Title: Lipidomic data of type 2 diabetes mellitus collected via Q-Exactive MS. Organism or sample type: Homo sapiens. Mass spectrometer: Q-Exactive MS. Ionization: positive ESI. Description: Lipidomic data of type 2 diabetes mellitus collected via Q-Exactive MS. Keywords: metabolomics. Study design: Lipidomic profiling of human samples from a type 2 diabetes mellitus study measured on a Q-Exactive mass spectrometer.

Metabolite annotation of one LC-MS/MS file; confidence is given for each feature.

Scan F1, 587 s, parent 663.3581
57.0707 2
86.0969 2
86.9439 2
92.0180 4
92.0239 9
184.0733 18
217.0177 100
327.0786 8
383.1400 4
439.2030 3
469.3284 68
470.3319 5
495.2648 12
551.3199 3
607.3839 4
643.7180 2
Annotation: Unassigned.

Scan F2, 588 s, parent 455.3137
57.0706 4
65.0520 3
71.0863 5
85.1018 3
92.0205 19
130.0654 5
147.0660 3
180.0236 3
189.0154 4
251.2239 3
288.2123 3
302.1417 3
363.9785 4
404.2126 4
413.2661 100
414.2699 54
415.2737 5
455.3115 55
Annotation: Not annotated.

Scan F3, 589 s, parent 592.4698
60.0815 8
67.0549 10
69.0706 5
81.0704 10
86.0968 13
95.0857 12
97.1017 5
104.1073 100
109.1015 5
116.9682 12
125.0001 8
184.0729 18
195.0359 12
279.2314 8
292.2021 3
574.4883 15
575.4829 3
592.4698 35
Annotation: [M+H]+ of LPC O-24:1, C32H66NO6P. (p = 0.91)

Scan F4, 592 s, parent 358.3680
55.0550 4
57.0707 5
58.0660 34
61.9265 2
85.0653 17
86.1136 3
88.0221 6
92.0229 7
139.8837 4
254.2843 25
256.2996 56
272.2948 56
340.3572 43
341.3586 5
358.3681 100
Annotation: The ion is C22H48NO2+. (p = 0.99)

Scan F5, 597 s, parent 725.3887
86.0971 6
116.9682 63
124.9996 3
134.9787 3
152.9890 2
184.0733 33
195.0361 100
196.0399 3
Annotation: No confident match or formula.

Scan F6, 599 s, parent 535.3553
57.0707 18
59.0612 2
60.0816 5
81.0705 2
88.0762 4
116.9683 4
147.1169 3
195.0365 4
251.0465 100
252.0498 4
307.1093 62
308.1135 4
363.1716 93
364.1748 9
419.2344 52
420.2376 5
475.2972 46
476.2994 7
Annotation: Not annotated.

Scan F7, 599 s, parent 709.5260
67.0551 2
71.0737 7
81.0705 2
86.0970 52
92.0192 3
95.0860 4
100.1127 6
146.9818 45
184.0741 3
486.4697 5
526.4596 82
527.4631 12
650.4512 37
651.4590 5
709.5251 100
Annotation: C38H75N2NaO6P+; most likely C38H75N2O6P as [M+Na]+. No structure assigned. Likely class: Sphingolipids. (p = 0.99)

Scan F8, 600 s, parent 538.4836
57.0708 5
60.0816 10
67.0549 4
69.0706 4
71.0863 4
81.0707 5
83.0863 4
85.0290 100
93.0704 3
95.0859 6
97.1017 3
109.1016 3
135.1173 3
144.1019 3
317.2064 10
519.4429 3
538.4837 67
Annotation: The ion is C33H64NO4+. Likely class: Fatty Acyls. (p = 0.98)

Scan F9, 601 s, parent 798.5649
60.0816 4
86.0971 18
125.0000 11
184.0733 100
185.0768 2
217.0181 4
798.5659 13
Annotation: [M+H]+ of PC 36:4;O, C44H80NO9P. (p = 0.97)

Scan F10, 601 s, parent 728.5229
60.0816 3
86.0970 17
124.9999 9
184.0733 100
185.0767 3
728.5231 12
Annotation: Level 3: PC 32:3 | C40H74NO8P | [M+H]+.

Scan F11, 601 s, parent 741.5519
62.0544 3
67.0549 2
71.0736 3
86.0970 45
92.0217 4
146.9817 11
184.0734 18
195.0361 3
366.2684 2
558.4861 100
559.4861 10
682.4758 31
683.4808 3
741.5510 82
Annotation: C39H79N2NaO7P+; most likely C39H79N2O7P as [M+Na]+. No structure assigned. Likely class: Sphingolipids. (p = 0.97)

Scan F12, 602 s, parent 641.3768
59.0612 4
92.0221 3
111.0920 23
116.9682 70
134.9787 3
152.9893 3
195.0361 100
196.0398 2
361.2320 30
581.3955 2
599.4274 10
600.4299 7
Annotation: No annotation.

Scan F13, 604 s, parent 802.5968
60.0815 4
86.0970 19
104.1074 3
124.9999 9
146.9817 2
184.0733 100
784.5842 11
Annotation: [M+H]+ of PC 36:2;O, C44H84NO9P. (p = 0.93)

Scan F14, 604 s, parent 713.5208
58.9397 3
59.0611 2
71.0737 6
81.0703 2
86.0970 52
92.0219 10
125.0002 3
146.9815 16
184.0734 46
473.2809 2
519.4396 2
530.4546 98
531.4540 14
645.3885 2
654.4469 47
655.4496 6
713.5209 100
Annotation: C37H75N2NaO7P+; most likely C37H75N2O7P as [M+Na]+. No structure assigned. (p = 0.95)

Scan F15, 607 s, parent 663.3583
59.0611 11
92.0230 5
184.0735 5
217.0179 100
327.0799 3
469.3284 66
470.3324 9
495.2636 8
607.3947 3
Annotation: Not annotated.

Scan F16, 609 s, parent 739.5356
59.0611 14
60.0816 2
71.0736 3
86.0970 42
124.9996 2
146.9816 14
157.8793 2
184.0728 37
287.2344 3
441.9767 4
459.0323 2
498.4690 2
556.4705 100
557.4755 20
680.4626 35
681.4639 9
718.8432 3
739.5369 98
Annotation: C39H77N2NaO7P+; most likely C39H77N2O7P as [M+Na]+. No structure assigned. Likely class: Sphingolipids. (p = 0.96)

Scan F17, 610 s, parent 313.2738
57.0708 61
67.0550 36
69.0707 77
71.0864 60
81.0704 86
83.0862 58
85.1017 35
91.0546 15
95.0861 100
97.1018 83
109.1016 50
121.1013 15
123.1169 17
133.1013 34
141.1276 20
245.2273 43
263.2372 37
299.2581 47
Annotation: The ion is C19H37O3+. (p = 1.00)

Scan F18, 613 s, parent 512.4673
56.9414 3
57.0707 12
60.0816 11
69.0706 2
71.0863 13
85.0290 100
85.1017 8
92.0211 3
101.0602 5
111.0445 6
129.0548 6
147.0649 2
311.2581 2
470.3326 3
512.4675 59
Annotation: [M+H]+ of CAR 24:0, C31H61NO4 (rule-based lipid annotation). Branching and the place of the chain on the backbone are not determined.

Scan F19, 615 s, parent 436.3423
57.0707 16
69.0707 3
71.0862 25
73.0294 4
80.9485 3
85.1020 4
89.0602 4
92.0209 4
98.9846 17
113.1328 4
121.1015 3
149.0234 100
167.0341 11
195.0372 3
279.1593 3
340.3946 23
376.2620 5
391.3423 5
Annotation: C26H46NO4+; most likely C26H42O4 as [M+NH4]+. No structure assigned. Likely class: Benzene and substituted derivatives. (p = 0.93).
Chance of each structure for C26H42O4 [M+NH4]+: Diisononyl phthalate, CC(C)CCCCCCOC(=O)c1ccccc1C(=O)OCCCCCCC(C)C 0.06; Octyl decyl phthalate, CCCCCCCCCCOC(=O)c1ccccc1C(=O)OCCCCCCCC 0.04; bis(3,5,5-trimethylhexyl) benzene-1,4-dicarboxylate, CC(CCOC(=O)c1ccc(C(=O)OCCC(C)CC(C)(C)C)cc1)CC(C)(C)C 0.03; bis(3,5,5-trimethylhexyl) benzene-1,3-dicarboxylate, CC(CCOC(=O)c1cccc(C(=O)OCCC(C)CC(C)(C)C)c1)CC(C)(C)C 0.03; something else 0.84

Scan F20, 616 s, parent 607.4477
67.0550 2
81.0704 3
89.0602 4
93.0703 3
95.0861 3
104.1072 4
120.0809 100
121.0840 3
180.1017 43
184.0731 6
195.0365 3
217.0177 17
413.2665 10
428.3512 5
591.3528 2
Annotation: C38H59N2O4+; most likely C38H58N2O4 as [M+H]+. No structure assigned. Likely class: Carboxylic acids and derivatives. (p = 0.97).
Chance of each structure for C38H58N2O4 [M+H]+: CCCCCCCCCCCCCCCCCCC(=O)NC(Cc1ccccc1)C(=O)NC(Cc1ccccc1)C(=O)OC (in silico) 0.08; CCCCCCCCCCCCCCCCCCCC(=O)NC(Cc1ccccc1)C(=O)NC(Cc1ccccc1)C(=O)O (in silico) 0.04; CCCCCC=CCC=CCC=CCC=CCCCCCC(=O)NC(CC(C)C)C(=O)NC(Cc1ccccc1)C(=O)OC (in silico) 0.03; something else 0.85

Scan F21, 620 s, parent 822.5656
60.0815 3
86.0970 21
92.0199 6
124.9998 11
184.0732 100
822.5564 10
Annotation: C46H81NO9P+; most likely C46H80NO9P as [M+H]+. No structure assigned. (p = 0.91)

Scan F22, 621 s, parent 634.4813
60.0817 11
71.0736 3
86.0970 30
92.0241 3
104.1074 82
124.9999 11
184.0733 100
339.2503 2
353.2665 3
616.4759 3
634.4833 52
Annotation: C34H69NO7P+; most likely C34H68NO7P as [M+H]+. No structure assigned. Likely class: Glycerophospholipids. (p = 0.98)

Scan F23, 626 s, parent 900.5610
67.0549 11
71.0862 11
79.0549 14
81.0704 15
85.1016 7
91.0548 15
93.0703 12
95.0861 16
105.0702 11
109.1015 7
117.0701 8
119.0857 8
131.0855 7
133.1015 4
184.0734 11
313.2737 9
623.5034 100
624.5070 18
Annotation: Level 3: PI 38:6 | C47H79O13P | [M+NH4]+.

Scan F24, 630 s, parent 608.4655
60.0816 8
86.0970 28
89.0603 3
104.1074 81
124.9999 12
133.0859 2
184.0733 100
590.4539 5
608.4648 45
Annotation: lysophosphatidylcholine; LPC 24:0; C32H66NO7P; [M+H]+. Branching and the place of the chain on the backbone are not determined.

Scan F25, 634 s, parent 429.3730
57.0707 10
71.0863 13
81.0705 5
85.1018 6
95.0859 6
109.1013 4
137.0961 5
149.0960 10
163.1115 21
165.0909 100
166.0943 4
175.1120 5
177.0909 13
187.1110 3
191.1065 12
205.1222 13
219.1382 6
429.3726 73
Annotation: The ion is C29H49O2+. Likely class: Prenol lipids. (p = 0.99).
Chance of each structure: Cc1c(C)c2c(c(C)c1O)C=CC(C)(CCCC(C)CCCC(C)CCCC(C)C)O2 as [M+H]+ 0.12; Tocopherylquinone, CC1=C(C)C(=O)C(CCC(C)(O)CCCC(C)CCCC(C)CCCC(C)C)=C(C)C1=O as [M+H-H2O]+ 0.09; Cc1c(C)c2c(c(C)c1O)CCC(C)(CCCC(C)CCCC(C)CCCC(C)(C)O)O2 as [M+H-H2O]+ 0.04; 13-hydroxy-alpha-tocopherol, Cc1c(C)c2c(c(C)c1O)CCC(C)(CCCC(C)CCCC(C)CCCC(C)CO)O2 as [M+H-H2O]+ 0.03; something else 0.72

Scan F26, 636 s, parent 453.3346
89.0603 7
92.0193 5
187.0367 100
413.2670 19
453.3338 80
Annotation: The ion is C28H46NaO3+. Another ion of the same compound would help confirm this. (p = 0.95)

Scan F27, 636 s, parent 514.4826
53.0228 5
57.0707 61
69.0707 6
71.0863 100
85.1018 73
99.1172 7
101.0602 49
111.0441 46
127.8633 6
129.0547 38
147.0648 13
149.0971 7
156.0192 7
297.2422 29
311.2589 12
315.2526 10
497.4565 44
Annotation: C31H64NO4+; most likely C31H60O4 as [M+NH4]+. No structure assigned. (p = 0.99).
Chance of each structure for C31H60O4 [M+NH4]+: 1-O-dodecyl 6-O-tridecyl hexanedioate, CCCCCCCCCCCCCOC(=O)CCCCC(=O)OCCCCCCCCCCCC 0.11; CC(C)CCCCCCCCCCOC(=O)CCCCC(=O)OCCCCCCCCCC(C)C (in silico) 0.04; something else 0.85

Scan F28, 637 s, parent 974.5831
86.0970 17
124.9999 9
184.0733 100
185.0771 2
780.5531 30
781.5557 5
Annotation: Unknown.

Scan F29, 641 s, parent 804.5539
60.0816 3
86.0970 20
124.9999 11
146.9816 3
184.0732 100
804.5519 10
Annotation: C46H79NO8P+; most likely C46H78NO8P as [M+H]+. No structure assigned. Likely class: Glycerophospholipids. (p = 0.99)
